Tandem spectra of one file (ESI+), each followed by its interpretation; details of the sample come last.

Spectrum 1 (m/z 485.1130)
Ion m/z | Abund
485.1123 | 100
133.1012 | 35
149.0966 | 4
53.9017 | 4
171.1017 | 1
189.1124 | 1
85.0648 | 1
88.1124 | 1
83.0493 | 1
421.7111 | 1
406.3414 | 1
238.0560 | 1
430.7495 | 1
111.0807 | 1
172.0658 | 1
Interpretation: The ion is C23H21F3N2NaO3S+. This ion alone may not settle the call. Confidence 0.91. It comes off at 2.2 min. Energy setting: 22.5.
Assigned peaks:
- 133.1012 C10H13+
- 485.1123 C23H21F3N2NaO3S+ (precursor)

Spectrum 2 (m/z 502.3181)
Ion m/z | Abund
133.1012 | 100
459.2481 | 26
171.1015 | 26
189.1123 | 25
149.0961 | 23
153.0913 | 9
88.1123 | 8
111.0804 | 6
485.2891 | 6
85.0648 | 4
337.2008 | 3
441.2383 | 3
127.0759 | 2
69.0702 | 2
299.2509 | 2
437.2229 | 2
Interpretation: The ion is C29H44NO6+. Confidence 0.98. It comes off at 2.2 min. Energy setting: 22.5.
Assigned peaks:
- 111.0804 C7H11O+
- 133.1012 C10H13+
- 149.0961 C10H13O+
- 153.0913 C9H13O2+
- 171.1015 C9H15O3+
- 189.1123 C9H17O4+
- 485.2891 C29H41O6+ (NH3 lost)

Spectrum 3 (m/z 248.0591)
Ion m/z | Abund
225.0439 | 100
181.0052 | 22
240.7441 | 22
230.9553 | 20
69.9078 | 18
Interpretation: No annotation. It comes off at 2.2 min. Energy setting: 22.5.

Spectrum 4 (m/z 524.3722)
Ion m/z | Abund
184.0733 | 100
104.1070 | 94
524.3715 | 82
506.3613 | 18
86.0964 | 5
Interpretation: Fragments are those of a lysophosphatidylcholine. Mass fits LPC 18:0, C26H54NO7P, as [M+H]+. It comes off at 2.9 min. Energy setting: 22.5.
Assigned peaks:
- 86.0964 C5H12N+
- 104.1070 C5H14NO+
- 184.0733 C5H15NO4P+
- 506.3613 C26H53NO6P+ (H2O lost)
- 524.3715 C26H55NO7P+ (precursor)

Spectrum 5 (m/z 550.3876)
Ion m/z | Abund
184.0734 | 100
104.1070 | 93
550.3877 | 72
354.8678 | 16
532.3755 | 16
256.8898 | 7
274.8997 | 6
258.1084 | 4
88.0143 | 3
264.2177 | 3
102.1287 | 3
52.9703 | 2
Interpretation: Fragments are those of a lysophosphatidylcholine. Mass fits LPC 20:1, C28H56NO7P, as [M+H]+. It comes off at 2.9 min. Energy setting: 22.5.
Assigned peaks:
- 104.1070 C5H14NO+
- 184.0734 C5H15NO4P+
- 532.3755 C28H55NO6P+ (H2O lost)
- 550.3877 C28H57NO7P+ (precursor)

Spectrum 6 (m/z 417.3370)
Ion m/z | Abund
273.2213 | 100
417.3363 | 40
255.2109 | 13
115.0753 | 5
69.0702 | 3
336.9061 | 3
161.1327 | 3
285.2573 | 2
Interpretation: C27H44O3, seen as [M+H]+. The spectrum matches Tigogenin, CC1CCC2(OC1)OC1CC3C4CCC5CC(O)CCC5(C)C4CCC3(C)C1C2C (MSI level 2). Belongs to Lipids and lipid-like molecules / Prenol lipids. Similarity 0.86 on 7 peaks. It comes off at 4.0 min. Energy setting: 22.5.
Assigned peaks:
- 69.0702 C5H9+
- 115.0753 C6H11O2+
- 161.1327 C12H17+
- 255.2109 C19H27+
- 273.2213 C19H29O+
- 285.2573 C21H33+
- 417.3363 C27H45O3+ (precursor)

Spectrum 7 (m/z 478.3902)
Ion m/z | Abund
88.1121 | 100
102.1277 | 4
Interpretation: The ion is C29H52NO4+. Confidence 0.97. It comes off at 4.2 min. Energy setting: 22.5.
Assigned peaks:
- 88.1121 C5H14N+
- 102.1277 C6H16N+

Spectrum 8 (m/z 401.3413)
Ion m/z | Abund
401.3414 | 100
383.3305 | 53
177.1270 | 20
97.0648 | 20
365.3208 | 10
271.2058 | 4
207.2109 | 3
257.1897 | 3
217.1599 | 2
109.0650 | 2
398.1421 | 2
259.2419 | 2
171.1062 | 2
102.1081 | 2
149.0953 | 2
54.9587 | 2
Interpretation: The ion is C27H45O2+. Class: Steroids and steroid derivatives. Confidence 1.00. It comes off at 4.3 min. Energy setting: 22.5.
Assigned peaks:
- 97.0648 C6H9O+
- 109.0650 C7H9O+
- 177.1270 C12H17O+
- 207.2109 C15H27+
- 217.1599 C15H21O+
- 257.1897 C18H25O+
- 259.2419 C19H31+
- 271.2058 C19H27O+
- 365.3208 C27H41+ (2 H2O lost)
- 383.3305 C27H43O+ (H2O lost)
- 401.3414 C27H45O2+ (precursor)

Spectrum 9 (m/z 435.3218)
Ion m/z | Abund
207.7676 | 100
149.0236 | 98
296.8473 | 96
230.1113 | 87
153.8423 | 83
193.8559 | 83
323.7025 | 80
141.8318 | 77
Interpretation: Unassigned. It comes off at 4.6 min. Energy setting: 22.5.

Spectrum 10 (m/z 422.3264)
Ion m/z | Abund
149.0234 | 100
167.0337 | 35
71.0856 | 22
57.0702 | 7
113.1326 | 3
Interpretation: C25H44NO4+; most likely C25H40O4 as [M+NH4]+. No structure assigned. Class: Benzene and substituted derivatives. Confidence 0.94. It comes off at 4.6 min. Energy setting: 22.5.
Assigned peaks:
- 57.0702 C4H9+
- 71.0856 C5H11+
- 149.0234 C8H5O3+
- 167.0337 C8H7O4+

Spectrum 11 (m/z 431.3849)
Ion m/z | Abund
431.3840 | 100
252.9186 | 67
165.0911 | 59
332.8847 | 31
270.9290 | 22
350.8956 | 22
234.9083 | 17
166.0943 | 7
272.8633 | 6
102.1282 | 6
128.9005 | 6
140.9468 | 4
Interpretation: Unknown. It comes off at 4.8 min. Energy setting: 22.5.

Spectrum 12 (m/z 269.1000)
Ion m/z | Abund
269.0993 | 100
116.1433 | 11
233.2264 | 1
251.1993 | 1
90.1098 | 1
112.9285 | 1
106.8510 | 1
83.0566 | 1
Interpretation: Not annotated. It comes off at 5.0 min. Energy setting: 22.5.

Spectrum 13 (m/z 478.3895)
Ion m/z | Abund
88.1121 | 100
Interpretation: The ion is C29H52NO4+. Confidence 0.97. It comes off at 5.3 min. Energy setting: 22.5.
Assigned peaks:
- 88.1121 C5H14N+

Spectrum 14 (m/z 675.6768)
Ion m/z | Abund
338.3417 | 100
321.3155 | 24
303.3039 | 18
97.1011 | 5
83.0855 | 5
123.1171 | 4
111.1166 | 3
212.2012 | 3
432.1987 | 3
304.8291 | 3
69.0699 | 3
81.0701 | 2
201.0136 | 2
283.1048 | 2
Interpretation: The ion is C44H87N2O2+. Confidence 0.98. It comes off at 5.4 min. Energy setting: 22.5.
Assigned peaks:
- 83.0855 C6H11+
- 97.1011 C7H13+
- 303.3039 C22H39+
- 321.3155 C22H41O+
- 338.3417 C22H44NO+

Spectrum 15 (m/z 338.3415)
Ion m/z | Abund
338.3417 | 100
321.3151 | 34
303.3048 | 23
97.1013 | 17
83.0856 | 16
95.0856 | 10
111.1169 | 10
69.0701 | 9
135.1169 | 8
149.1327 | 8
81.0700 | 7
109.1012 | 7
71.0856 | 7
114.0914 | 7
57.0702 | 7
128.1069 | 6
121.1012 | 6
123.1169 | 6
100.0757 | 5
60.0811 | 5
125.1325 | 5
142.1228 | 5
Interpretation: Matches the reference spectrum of FA 22:1 amide: C22H43NO, ion [M+H]+. Compound class: fatty acid amide. It comes off at 5.4 min. Energy setting: 22.5.
Assigned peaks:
- 57.0702 C4H9+
- 69.0701 C5H9+
- 71.0856 C5H11+
- 81.0700 C6H9+
- 83.0856 C6H11+
- 95.0856 C7H11+
- 97.1013 C7H13+
- 100.0757 C5H10NO+
- 109.1012 C8H13+
- 111.1169 C8H15+
- 114.0914 C6H12NO+
- 121.1012 C9H13+
- 123.1169 C9H15+
- 125.1325 C9H17+
- 128.1069 C7H14NO+
- 135.1169 C10H15+
- 142.1228 C8H16NO+
- 149.1327 C11H17+
- 303.3048 C22H39+ (H2O + NH3 lost)
- 321.3151 C22H41O+ (NH3 lost)
- 338.3417 C22H44NO+ (precursor)

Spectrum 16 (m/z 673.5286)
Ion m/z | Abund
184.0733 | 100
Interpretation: SM 32:2;O2, C37H73N2O6P, [M+H]+; sphingomyelin by its class-specific fragments. Only the total of carbons and double bonds is known. It comes off at 5.5 min. Energy setting: 22.5.
Assigned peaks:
- 184.0733 C5H15NO4P+

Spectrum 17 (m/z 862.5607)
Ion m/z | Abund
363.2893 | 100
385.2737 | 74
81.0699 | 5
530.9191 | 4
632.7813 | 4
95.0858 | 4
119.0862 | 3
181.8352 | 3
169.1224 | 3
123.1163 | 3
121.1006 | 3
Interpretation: The ion is C48H81NO10P+. Class: Glycerophospholipids. Confidence 0.98. It comes off at 5.8 min. Energy setting: 22.5.
Assigned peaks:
- 81.0699 C6H9+
- 363.2893 C23H39O3+

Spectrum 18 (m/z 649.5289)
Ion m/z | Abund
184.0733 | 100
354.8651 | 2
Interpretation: SM 30:0;O2, C35H73N2O6P, [M+H]+; sphingomyelin by its class-specific fragments. It comes off at 5.8 min. Energy setting: 22.5.
Assigned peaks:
- 184.0733 C5H15NO4P+

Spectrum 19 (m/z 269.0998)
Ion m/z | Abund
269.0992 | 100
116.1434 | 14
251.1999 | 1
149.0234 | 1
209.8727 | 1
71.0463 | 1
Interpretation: No annotation. It comes off at 5.8 min. Energy setting: 22.5.

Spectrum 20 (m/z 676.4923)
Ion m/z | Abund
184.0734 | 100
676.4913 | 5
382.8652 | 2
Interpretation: Lipid: PC 28:1 (C36H70NO8P, [M+H]+). Sum composition; the individual chains are not resolved. It comes off at 6.0 min. Energy setting: 22.5.
Assigned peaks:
- 184.0734 C5H15NO4P+
- 676.4913 C36H71NO8P+ (precursor)

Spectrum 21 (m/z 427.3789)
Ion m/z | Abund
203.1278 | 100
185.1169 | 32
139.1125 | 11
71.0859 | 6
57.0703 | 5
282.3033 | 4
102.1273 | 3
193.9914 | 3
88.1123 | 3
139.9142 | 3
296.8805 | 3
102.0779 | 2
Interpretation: C26H51O4+; most likely C26H50O4 as [M+H]+. No structure assigned. Class: Fatty Acyls. Confidence 0.96. It comes off at 6.1 min. Energy setting: 22.5.
Possible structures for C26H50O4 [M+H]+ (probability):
- bis (2ethylhexyl) sebacate, CCCCC(CC)COC(=O)CCCCCCCCC(=O)OCC(CC)CCCC (30%)
- Dioctyl sebacate, CCCCCCCCOC(=O)CCCCCCCCC(=O)OCCCCCCCC (15%)
- bis(6-methylheptyl) decanedioate, CC(C)CCCCCOC(=O)CCCCCCCCC(=O)OCCCCCC(C)C (5%)
- bis(2,2,4-trimethylpentyl) decanedioate, CC(C)CC(C)(C)COC(=O)CCCCCCCCC(=O)OCC(C)(C)CC(C)C (3%)
- not listed (47%)
Assigned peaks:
- 57.0703 C4H9+
- 71.0859 C5H11+
- 139.1125 C9H15O+
- 185.1169 C10H17O3+
- 203.1278 C10H19O4+

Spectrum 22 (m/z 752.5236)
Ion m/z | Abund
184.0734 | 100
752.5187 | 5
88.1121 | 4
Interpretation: Fragments are those of a phosphatidylcholine. Mass fits PC 34:5, C42H74NO8P, as [M+H]+. It comes off at 6.2 min. Energy setting: 22.5.
Assigned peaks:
- 184.0734 C5H15NO4P+
- 752.5187 C42H75NO8P+ (precursor)

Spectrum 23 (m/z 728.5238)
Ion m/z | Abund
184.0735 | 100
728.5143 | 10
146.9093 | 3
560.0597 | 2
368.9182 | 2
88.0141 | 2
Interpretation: Lipid: PC 32:3 (C40H74NO8P, [M+H]+). It comes off at 6.2 min. Energy setting: 22.5.
Assigned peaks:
- 184.0735 C5H15NO4P+
- 728.5143 C40H75NO8P+ (precursor)

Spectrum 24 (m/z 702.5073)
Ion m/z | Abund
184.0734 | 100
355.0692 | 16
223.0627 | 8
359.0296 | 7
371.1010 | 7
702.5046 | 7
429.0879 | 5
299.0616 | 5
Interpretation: phosphatidylcholine; PC 30:2; C38H72NO8P; [M+H]+. It comes off at 6.3 min. Energy setting: 22.5.
Assigned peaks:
- 184.0734 C5H15NO4P+
- 702.5046 C38H73NO8P+ (precursor)

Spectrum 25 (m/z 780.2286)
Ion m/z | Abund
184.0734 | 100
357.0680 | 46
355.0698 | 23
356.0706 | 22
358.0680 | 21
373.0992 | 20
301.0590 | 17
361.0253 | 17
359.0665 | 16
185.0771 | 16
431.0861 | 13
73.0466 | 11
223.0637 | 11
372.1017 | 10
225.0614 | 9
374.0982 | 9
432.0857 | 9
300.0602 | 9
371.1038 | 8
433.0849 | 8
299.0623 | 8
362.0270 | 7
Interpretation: No annotation. It comes off at 6.3 min. Energy setting: 22.5.

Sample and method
Organism or sample type: Homo sapiens
Mass spectrometer: Thermo Q Exactive Orbitrap
Study design: Monophasic lipid extraction was characterised in HepG2 cancer cells. Cells were treated with a desaturase inhibitor for 24 h and compared with untreated controls to see changes in lipid families.
Material: HepG2 cells
Treatment: untreated control
Strain: HepG2
Method: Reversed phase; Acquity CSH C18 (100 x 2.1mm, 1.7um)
Time: 24 h
Data set: Monophasic lipidomics extraction in cancer cell line
Accession: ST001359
